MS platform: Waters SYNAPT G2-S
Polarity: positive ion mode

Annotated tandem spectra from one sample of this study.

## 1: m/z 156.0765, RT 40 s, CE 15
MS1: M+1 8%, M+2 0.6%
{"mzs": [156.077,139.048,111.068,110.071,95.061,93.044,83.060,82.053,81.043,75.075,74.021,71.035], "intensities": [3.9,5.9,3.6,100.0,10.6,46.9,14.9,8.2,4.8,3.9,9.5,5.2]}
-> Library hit: histidine; C6H9N3O2; [M+H]+; NC(Cc1cnc[nH]1)C(=O)O.
Assigned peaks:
- 83.060 C4H7N2+ from *Cc1cnc[nH]1
- 93.044 C5H5N2+ (CH5NO2 lost)
- 95.061 C5H7N2+ (CH3NO2 lost)
- 110.071 C5H8N3+ histidine immonium
- 156.077 C6H10N3O2+ precursor

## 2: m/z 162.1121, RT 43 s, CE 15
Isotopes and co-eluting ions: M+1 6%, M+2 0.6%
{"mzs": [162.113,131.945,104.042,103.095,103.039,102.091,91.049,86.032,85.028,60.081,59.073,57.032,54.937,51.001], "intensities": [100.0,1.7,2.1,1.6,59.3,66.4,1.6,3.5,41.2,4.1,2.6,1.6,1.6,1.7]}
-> Ion formula C7H16NO3+; adduct and structure open.
Assigned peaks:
- 60.081 C3H10N+ (C4H6O3 lost)
- 85.028 C4H5O2+ (C3H11NO lost)
- 102.091 C5H12NO+ (C2H4O2 lost)
- 103.039 C4H7O3+ (C3H9N lost)
- 162.113 C7H16NO3+ precursor

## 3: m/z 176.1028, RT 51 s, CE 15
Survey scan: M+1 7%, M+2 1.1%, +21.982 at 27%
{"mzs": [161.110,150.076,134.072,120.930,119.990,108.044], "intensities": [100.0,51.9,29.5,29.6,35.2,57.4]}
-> Not annotated.

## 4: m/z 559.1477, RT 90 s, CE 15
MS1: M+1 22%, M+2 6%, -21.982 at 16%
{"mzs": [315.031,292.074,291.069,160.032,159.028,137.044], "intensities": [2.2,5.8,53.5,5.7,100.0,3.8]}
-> Ion formula C20H24N8NaO10+; adduct and structure open.
Assigned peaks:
- 159.028 C5H4N4NaO+

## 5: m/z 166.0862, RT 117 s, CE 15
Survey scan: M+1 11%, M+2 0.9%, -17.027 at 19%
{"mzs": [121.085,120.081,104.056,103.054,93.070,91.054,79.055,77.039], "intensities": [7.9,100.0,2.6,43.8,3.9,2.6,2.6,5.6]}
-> Level 2: Phenylalanine | C9H11NO2 | [M+H]+ | NC(Cc1ccccc1)C(=O)O.
Assigned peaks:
- 77.039 C6H5+ phenyl
- 79.055 C6H7+ from *c1ccccc1
- 91.054 C7H7+ benzyl/tropylium
- 93.070 C7H9+ from *Cc1ccccc1
- 103.054 C8H7+ (CH5NO2 lost)
- 120.081 C8H10N+ phenylalanine immonium

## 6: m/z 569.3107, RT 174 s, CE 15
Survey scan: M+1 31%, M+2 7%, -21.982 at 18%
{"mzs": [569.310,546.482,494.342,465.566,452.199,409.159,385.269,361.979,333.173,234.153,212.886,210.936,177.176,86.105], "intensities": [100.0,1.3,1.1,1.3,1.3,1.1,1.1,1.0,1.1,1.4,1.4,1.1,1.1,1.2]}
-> Unknown.

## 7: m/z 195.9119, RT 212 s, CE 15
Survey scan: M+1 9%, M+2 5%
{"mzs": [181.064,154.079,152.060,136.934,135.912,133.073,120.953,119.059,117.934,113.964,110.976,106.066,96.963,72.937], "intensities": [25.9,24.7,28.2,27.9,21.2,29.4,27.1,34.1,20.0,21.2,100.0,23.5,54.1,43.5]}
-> No annotation.

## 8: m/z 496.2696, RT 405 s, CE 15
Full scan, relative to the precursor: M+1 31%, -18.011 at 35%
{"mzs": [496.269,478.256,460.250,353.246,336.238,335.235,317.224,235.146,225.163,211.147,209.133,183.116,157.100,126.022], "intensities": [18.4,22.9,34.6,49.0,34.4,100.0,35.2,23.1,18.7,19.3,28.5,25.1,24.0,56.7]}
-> Ion formula C26H42NO6S+; adduct and structure open.
Assigned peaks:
- 126.022 C2H8NO3S+
- 183.116 C14H15+
- 209.133 C16H17+
- 211.147 C16H19+
- 225.163 C17H21+
- 335.235 C24H31O+ (C2H11NO5S lost)
- 353.246 C24H33O2+ (C2H9NO4S lost)
- 460.250 C26H38NO4S+ (2 H2O lost)
- 496.269 C26H42NO6S+ precursor

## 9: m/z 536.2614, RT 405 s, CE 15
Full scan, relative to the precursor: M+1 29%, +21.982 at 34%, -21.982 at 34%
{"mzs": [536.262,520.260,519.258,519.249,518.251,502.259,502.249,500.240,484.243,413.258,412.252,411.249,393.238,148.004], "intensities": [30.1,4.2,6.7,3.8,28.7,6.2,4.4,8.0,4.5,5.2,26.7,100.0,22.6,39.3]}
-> [M+Na]+ of C26H43NO7S; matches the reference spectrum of C1(=O)CCC2(C)C(C1)CC(O)C1C2CC(O)C2(C)C(C(C)CCC(=O)NCCS(=O)(=O)O)CCC12.
Assigned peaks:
- 148.004 C2H7NNaO3S+
- 411.249 C24H36NaO4+ (C2H7NO3S lost)
- 536.262 C26H43NNaO7S+ precursor

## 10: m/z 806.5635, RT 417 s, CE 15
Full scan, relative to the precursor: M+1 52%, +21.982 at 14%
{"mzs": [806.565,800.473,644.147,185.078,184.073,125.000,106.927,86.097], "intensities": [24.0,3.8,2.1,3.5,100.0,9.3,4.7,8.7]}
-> PC 38:6, C46H80NO8P, [M+H]+; phosphatidylcholine by its class-specific fragments.
Assigned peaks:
- 86.097 C5H12N+
- 125.000 C2H6O4P+
- 184.073 C5H15NO4P+
- 806.565 C46H81NO8P+ precursor

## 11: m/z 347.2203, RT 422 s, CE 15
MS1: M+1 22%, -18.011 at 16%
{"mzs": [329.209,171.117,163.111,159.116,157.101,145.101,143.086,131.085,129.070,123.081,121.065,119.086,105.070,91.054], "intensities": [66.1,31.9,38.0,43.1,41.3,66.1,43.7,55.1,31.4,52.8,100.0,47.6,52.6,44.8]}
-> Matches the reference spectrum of Corticosterone. Formula C21H30O4, ion [M+H]+, structure CC12CCC(=O)C=C1CCC1C2C(O)CC2(C)C(C(=O)CO)CCC12.
Assigned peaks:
- 91.054 C7H7+
- 105.070 C8H9+
- 119.086 C9H11+
- 121.065 C8H9O+
- 123.081 C8H11O+
- 129.070 C10H9+
- 131.085 C10H11+
- 143.086 C11H11+
- 145.101 C11H13+
- 157.101 C12H13+ (C9H18O4 lost)
- 159.116 C12H15+ (C9H16O4 lost)
- 163.111 C11H15O+ (C10H16O3 lost)
- 171.117 C13H15+ (C8H16O4 lost)
- 329.209 C21H29O3+ (H2O lost)

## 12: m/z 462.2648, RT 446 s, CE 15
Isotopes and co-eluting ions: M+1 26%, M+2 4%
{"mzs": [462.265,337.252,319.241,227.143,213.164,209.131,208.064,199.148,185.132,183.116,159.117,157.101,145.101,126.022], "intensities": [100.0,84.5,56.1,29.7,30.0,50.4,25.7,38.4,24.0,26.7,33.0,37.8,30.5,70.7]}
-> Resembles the [M+H-2H2O]+ spectrum of Taurodeoxycholic acid (CC(CCC(=O)NCCS(=O)(=O)O)C1CCC2C3CCC4CC(O)CCC4(C)C3CC(O)C12C, m/z 464.2829); the precursor differs by -H2. That gives C26H40NO4S+. The scaffold is a hypothesis.
Assigned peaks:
- 126.022 C2H8NO3S+
- 145.101 C11H13+
- 157.101 C12H13+
- 159.117 C12H15+
- 183.116 C14H15+
- 185.132 C14H17+
- 199.148 C15H19+
- 208.064 C7H14NO4S+
- 209.131 C16H17+
- 213.164 C16H21+
- 227.143 C16H19O+
- 319.241 C24H31+ (C2H9NO4S lost)
- 337.252 C24H33O+ (C2H7NO3S lost)
- 462.265 C26H40NO4S+ precursor

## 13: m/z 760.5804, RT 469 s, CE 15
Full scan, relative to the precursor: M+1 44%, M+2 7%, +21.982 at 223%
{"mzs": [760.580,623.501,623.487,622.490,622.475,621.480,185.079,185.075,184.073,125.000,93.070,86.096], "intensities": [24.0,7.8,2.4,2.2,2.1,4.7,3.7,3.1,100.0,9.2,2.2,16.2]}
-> phosphatidylcholine; PC 34:1; C42H82NO8P; [M+H]+. Sum composition; the individual chains are not resolved.
Assigned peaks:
- 86.096 C5H12N+
- 125.000 C2H6O4P+
- 184.073 C5H15NO4P+
- 760.580 C42H83NO8P+ precursor

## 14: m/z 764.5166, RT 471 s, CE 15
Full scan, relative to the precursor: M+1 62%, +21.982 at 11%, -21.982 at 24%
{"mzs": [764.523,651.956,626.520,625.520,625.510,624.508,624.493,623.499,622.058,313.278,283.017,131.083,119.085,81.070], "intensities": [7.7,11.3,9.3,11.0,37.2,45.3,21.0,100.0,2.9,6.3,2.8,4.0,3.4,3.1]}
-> Fragments are those of a phosphatidylethanolamine. Mass fits PE 38:6, C43H74NO8P, as [M+H]+. Sum composition; the individual chains are not resolved.
Assigned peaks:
- 625.520 C41H69O4+ (C2H6NO4P lost)
- 764.523 C43H75NO8P+ precursor

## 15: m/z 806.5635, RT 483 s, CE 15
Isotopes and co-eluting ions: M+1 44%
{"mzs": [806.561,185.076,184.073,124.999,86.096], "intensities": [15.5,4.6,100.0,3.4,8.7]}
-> PC 38:6, C46H80NO8P, [M+H]+; phosphatidylcholine by its class-specific fragments.
Assigned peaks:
- 86.096 C5H12N+
- 184.073 C5H15NO4P+
- 806.561 C46H81NO8P+ precursor

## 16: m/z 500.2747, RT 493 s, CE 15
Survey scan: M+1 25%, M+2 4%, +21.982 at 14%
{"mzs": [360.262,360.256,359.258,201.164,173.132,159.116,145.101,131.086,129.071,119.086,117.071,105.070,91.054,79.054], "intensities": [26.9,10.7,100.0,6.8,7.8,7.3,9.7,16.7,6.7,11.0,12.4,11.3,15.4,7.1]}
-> Level 3: LPE 20:5 | C25H42NO7P | [M+H]+.
Assigned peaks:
- 79.054 C6H7+
- 91.054 C7H7+
- 105.070 C8H9+
- 117.071 C9H9+
- 119.086 C9H11+
- 131.086 C10H11+
- 145.101 C11H13+
- 159.116 C12H15+
- 173.132 C13H17+
- 201.164 C15H21+
- 359.258 C23H35O3+ (C2H8NO4P lost)

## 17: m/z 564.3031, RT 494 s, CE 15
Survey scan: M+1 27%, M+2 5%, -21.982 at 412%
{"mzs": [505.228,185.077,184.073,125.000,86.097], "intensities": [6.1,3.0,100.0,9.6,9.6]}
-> Ion formula C28H48NNaO7P+; adduct and structure open. Class: Glycerophospholipids.
Assigned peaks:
- 86.097 C5H12N+

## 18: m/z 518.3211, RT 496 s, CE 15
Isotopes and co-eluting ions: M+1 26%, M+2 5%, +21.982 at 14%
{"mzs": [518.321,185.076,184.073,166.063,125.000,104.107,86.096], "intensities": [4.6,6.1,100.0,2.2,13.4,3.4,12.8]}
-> LPC 18:3, C26H48NO7P, [M+H]+; lysophosphatidylcholine by its class-specific fragments. Double-bond position and branching are not determined.
Assigned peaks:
- 86.096 C5H12N+
- 125.000 C2H6O4P+
- 184.073 C5H15NO4P+
- 518.321 C26H49NO7P+ precursor

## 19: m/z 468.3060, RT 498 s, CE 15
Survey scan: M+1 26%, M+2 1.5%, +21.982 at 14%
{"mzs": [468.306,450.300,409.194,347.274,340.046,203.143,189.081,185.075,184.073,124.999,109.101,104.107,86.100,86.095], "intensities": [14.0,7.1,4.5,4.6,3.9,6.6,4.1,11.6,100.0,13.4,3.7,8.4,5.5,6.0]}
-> Fragments are those of a lysophosphatidylcholine. Mass fits LPC 14:0, C22H46NO7P, as [M+H]+. The spectrum gives chain length, not branching or attachment site.
Assigned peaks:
- 86.095 C5H12N+
- 104.107 C5H14NO+
- 124.999 C2H6O4P+
- 184.073 C5H15NO4P+
- 203.143 C14H19O+
- 450.300 C22H45NO6P+ (H2O lost)
- 468.306 C22H47NO7P+ precursor

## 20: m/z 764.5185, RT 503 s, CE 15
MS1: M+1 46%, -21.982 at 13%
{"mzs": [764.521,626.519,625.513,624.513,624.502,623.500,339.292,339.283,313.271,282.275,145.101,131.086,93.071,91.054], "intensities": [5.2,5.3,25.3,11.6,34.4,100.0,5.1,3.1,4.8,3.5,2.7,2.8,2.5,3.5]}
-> Level 3: PE 38:6 | C43H74NO8P | [M+H]+.
Assigned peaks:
- 624.513 C37H71NO4P+ (C6H4O4 lost)
- 764.521 C43H75NO8P+ precursor

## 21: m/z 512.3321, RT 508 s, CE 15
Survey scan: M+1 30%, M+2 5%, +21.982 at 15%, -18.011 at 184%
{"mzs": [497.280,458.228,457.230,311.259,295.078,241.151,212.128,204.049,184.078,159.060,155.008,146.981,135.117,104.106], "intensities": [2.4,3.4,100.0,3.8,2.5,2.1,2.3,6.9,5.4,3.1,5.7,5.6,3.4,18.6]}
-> No confident match or formula.

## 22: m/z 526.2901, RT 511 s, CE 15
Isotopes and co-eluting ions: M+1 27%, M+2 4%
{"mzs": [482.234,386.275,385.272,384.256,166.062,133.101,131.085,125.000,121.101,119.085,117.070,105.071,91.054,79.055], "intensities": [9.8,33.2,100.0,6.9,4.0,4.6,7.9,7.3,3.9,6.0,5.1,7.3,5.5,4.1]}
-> Lipid: LPE 22:6 (C27H44NO7P, [M+H]+). The chain is known only by its carbons and double bonds.
Assigned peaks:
- 79.055 C6H7+
- 91.054 C7H7+
- 117.070 C9H9+
- 119.085 C9H11+
- 131.085 C10H11+
- 133.101 C10H13+

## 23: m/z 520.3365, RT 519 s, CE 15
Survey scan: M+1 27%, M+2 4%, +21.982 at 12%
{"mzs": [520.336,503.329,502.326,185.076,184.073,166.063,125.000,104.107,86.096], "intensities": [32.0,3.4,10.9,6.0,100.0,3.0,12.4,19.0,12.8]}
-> LPC 18:2, C26H50NO7P, [M+H]+; lysophosphatidylcholine by its class-specific fragments. The chain is known only by its carbons and double bonds.
Assigned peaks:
- 86.096 C5H12N+
- 104.107 C5H14NO+
- 125.000 C2H6O4P+
- 184.073 C5H15NO4P+
- 502.326 C26H49NO6P+ (H2O lost)
- 520.336 C26H51NO7P+ precursor

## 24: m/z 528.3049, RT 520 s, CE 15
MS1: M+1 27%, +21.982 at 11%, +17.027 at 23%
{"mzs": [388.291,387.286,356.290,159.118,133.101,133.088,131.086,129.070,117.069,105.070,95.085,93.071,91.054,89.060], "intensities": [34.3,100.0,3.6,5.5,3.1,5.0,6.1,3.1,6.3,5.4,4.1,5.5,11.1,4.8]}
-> [M+H]+ of LPE 22:5, C27H46NO7P (rule-based lipid annotation). Double-bond position and branching are not determined.
Assigned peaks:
- 91.054 C7H7+
- 95.085 C7H11+
- 105.070 C8H9+
- 117.069 C9H9+
- 131.086 C10H11+
- 159.118 C12H15+

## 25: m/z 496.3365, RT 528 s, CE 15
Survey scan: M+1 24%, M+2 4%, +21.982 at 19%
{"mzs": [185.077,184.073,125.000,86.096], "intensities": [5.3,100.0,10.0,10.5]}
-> Ion formula C24H51NO7P+; adduct and structure open.
Assigned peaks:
- 86.096 C5H12N+
- 125.000 C2H6O4P+
- 184.073 C5H15NO4P+

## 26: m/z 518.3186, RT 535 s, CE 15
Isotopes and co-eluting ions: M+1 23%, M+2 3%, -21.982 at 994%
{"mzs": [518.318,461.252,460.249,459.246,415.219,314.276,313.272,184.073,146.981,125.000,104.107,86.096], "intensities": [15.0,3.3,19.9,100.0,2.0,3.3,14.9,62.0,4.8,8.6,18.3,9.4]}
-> [M+Na]+ of LPC 16:0, C24H50NO7P.
Assigned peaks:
- 86.096 C5H12N+
- 104.107 C5H14NO+
- 146.981 C2H5NaO4P+
- 313.272 C19H37O3+
- 459.246 C21H41NaO7P+ (C3H9N lost)
- 518.318 C24H50NNaO7P+ precursor

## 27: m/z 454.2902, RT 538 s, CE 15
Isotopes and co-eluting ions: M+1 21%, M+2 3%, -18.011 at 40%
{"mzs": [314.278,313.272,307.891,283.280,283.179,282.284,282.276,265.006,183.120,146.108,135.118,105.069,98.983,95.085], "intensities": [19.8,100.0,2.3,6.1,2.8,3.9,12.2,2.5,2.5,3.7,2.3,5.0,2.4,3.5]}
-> Level 3: LPE 16:0 | C21H44NO7P | [M+H]+.
Assigned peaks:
- 105.069 C8H9+
- 313.272 C19H37O3+ (C2H8NO4P lost)

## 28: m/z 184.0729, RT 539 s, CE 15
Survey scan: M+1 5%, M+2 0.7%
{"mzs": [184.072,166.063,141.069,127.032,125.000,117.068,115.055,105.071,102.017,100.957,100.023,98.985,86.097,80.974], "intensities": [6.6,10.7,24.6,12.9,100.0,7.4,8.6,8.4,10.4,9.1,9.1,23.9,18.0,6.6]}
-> Ion formula C5H15NO4P+; adduct and structure open. May be an in-source fragment.
Assigned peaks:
- 80.974 H2O3P+ (C5H13NO lost)
- 86.097 C5H12N+ (H3PO4 lost)
- 98.985 H4O4P+ (C5H11N lost)
- 125.000 C2H6O4P+ (C3H9N lost)
- 166.063 C5H13NO3P+ (H2O lost)
- 184.072 C5H15NO4P+ precursor

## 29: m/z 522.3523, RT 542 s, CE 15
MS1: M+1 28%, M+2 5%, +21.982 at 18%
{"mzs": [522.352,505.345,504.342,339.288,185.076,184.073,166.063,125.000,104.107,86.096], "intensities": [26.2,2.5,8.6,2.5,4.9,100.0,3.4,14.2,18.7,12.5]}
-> LPC 18:1, C26H52NO7P, [M+H]+; lysophosphatidylcholine by its class-specific fragments. Double-bond position and branching are not determined.
Assigned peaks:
- 86.096 C5H12N+
- 104.107 C5H14NO+
- 125.000 C2H6O4P+
- 184.073 C5H15NO4P+
- 504.342 C26H51NO6P+ (H2O lost)
- 522.352 C26H53NO7P+ precursor

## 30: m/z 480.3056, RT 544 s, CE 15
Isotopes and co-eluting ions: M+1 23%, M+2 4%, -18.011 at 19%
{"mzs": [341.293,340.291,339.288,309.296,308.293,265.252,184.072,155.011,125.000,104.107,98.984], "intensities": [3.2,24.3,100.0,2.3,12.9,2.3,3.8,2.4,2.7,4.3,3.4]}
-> [M+H]+ of LPE 18:1, C23H46NO7P (rule-based lipid annotation).
Assigned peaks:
- 308.293 C20H38NO+ (C3H9O6P lost)
- 339.288 C21H39O3+ (C2H8NO4P lost)

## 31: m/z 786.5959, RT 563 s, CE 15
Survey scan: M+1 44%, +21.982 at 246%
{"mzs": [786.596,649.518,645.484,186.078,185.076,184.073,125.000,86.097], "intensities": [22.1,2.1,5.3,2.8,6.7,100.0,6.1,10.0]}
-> Lipid: PC 36:2 (C44H84NO8P, [M+H]+). Sum composition; the individual chains are not resolved.
Assigned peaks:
- 86.097 C5H12N+
- 125.000 C2H6O4P+
- 184.073 C5H15NO4P+
- 645.484 C36H70O7P+ (C8H15NO lost)
- 786.596 C44H85NO8P+ precursor

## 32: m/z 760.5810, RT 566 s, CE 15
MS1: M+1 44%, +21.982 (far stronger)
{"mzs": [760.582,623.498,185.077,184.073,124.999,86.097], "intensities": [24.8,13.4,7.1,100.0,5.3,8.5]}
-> Fragments are those of a phosphatidylcholine. Mass fits PC 34:1, C42H82NO8P, as [M+H]+. Only the total of carbons and double bonds is known.
Assigned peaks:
- 86.097 C5H12N+
- 124.999 C2H6O4P+
- 184.073 C5H15NO4P+
- 623.498 C34H72O7P+ (C8H11NO lost)
- 760.582 C42H83NO8P+ precursor

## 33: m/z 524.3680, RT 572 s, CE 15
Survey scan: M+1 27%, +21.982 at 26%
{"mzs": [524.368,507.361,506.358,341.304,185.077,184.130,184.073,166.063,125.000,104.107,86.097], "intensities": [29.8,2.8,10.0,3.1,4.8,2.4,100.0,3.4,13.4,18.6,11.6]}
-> Lipid: LPC 18:0 (C26H54NO7P, [M+H]+).
Assigned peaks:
- 86.097 C5H12N+
- 104.107 C5H14NO+
- 125.000 C2H6O4P+
- 184.073 C5H15NO4P+
- 506.358 C26H53NO6P+ (H2O lost)
- 524.368 C26H55NO7P+ precursor
